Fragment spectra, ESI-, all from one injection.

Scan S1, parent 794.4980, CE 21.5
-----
• 69.0315(35)
• 168.0423(2)
• 203.1801(8) "C15H23-"
• 247.1701(93) "C16H23O2-"
• 279.2329(62) "C18H31O2-"
• 279.2643(2)
• 472.2466(3)
• 486.2990(2)
• 504.3099(9) "C25H47NO7P-"
• 734.4767(100) "C41H69NO8P- loss of C2H4O2"
• 748.5443(5)
-----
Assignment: Level 3: PC 16:4_18:2 | C42H72NO8P | [M+HCOO]-. Elutes at 529 s.

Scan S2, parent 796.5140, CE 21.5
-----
• 119.1208(5)
• 155.2003(4)
• 193.8313(4)
• 249.1863(10) "C16H25O2-"
• 251.2004(27)
• 277.2172(62) "C18H29O2-"
• 279.2323(27) "C18H31O2-"
• 572.4478(5)
• 736.4919(100) "C41H71NO8P- loss of C2H4O2"
-----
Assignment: Level 3: PC 34:5 | C42H74NO8P | [M+HCOO]-. Elutes at 541 s.

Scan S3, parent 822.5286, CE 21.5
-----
• 66.9235(4)
• 107.1259(3)
• 206.2546(3)
• 214.8163(3)
• 275.2015(48) "C18H27O2-"
• 277.2174(29) "C18H29O2-"
• 279.2331(43) "C18H31O2-"
• 503.4074(4)
• 569.1118(4)
• 715.2926(4)
• 762.5080(100) "C43H73NO8P- loss of C2H4O2"
-----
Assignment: [M+HCOO]- of PC 36:6, C44H76NO8P (rule-based lipid annotation). Elutes at 557 s.

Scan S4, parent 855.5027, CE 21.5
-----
• 95.0529(3)
• 95.0589(6)
• 241.0114(6) "C6H10O8P-"
• 277.2171(5) "C18H29O2-"
• 279.2318(3) "C18H31O2-"
• 413.2056(4)
• 415.2254(3) "C21H36O6P-"
• 577.2853(4)
• 577.9176(2)
• 762.6802(2)
• 792.1110(2)
• 855.5026(100) "precursor"
-----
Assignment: PI 18:2_18:3, C45H77O13P, [M-H]-; phosphatidylinositol by its class-specific fragments. Elutes at 561 s.

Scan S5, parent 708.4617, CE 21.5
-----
• 50.9962(7)
• 249.1859(41) "C16H25O2-"
• 251.2008(45) "C16H27O2-"
• 277.2169(77) "C18H29O2-"
• 279.2323(100) "C18H31O2-"
• 348.9547(7)
• 708.4631(71) "precursor"
-----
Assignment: Ion C39H67NO8P-, likely [M-H]- of C39H68NO8P; structure open. Class: Glycerophospholipids. Confidence 1.00. Elutes at 562 s.

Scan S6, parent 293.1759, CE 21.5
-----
• 90.1211(12)
• 221.1546(69) "C14H21O2- loss of C3H4O2"
• 236.1055(100) "C13H16O4-•"
• 260.8773(18)
• 293.1773(50) "precursor"
-----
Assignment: Ion C17H25O4-, likely [M-H]- of C17H26O4; structure open. Confidence 0.99. Elutes at 565 s.
Structure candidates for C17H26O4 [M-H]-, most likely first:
  CC(C)(C)C1=CC(O)(CCC(=O)O)C=C(C(C)(C)C)C1=O: 37%
  CCOC(=O)C1=CC(O)(C(C)(C)C)C(=O)C(C(C)(C)C)=C1: 4%
  (3,5-ditert-butyl-4-hydroxyphenyl) 3-hydroxypropanoate, CC(C)(C)c1cc(OC(=O)CCO)cc(C(C)(C)C)c1O: 4%
  not listed: 55%

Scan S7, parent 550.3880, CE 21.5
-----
• 70.9128(3)
• 70.9171(11)
• 196.0369(8)
• 214.0459(2)
• 222.8432(2)
• 268.8019(2)
• 353.3002(5)
• 353.3427(70) "C23H45O2-"
• 371.0637(3)
• 550.3875(100) "precursor"
-----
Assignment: Fragments are those of a lysophosphatidylethanolamine. Mass fits LPE 23:0, C28H58NO7P, as [M-H]-. Elutes at 567 s.

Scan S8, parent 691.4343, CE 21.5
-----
• 78.9575(24)
• 152.9947(20)
• 277.2169(100) "C18H29O2-"
• 279.2352(6)
• 413.2102(74) "C21H34O6P-"
• 431.2187(33)
• 691.4357(36) "precursor"
-----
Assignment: Lipid: PA 18:3_18:3 (C39H65O8P, [M-H]-). Elutes at 574 s.

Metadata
Sample origin: Solanum lycopersicum
Mass spectrometer: Thermo Q Exactive Plus Orbitrap
Sample: material: roots; strain: Moneymaker; extract: isopropanol/chloroform/methanol lipid extraction; treatment: hypoxia (48 h waterlogging); method: C30 reversed phase, negative mode; chromatography: Reversed phase; Thermo Accucore C30 (150 x 2.1mm,2.6um)
Title: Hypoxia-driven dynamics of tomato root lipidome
